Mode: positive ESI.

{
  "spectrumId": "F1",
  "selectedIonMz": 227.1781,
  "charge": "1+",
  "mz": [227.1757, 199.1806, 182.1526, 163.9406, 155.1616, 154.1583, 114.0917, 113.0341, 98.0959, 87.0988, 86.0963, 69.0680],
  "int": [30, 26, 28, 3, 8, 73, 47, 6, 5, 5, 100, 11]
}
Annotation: The ion is C12H23N2O2+. Likely class: Carboxylic acids and derivatives. Retention 3.8 min.
Assigned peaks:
- 86.0963: C5H12N+
- 98.0959: C6H12N+
- 113.0341: C4H5N2O2+
- 114.0917: C6H12NO+
- 154.1583: C10H20N+ (C2H3NO2 lost)
- 182.1526: C11H20NO+ (CH3NO lost)
- 199.1806: C11H23N2O+ (CO lost)
- 227.1757: C12H23N2O2+ (precursor)

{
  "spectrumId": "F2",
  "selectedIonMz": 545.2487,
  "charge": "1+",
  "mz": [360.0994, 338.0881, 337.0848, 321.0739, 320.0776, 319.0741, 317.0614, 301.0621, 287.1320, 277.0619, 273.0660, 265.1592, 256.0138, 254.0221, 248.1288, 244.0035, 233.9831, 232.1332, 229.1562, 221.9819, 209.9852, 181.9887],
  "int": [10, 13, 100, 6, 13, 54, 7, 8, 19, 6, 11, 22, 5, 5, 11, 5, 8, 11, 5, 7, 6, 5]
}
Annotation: Ion C32H34FN2O5+; neutral C32H33FN2O5, RDBE 17; structure open. Retention 3.8 min.
Assigned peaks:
- 287.1320: C17H18FNO2+•
- 317.0614: C20H10FO3+
- 319.0741: C20H12FO3+
- 321.0739: C19H13O5+

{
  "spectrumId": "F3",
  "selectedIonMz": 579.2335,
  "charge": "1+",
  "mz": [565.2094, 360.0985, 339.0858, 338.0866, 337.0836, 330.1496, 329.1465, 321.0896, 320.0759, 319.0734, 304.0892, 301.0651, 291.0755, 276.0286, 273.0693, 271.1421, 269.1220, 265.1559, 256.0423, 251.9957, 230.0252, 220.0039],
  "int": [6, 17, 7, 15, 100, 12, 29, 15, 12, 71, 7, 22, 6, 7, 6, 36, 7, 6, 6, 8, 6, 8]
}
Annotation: Ion C32H33F2N2O6+; neutral C32H32F2N2O6, RDBE 17; structure open. Retention 4.1 min.
Assigned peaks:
- 565.2094: C31H31F2N2O6+ (CH2 lost)

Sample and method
Instrument: Xevo G2 Q-Tof
Treatment: SAHA (HDAC inhibitor)
Run type: medium control
Title: Stachybotrys at
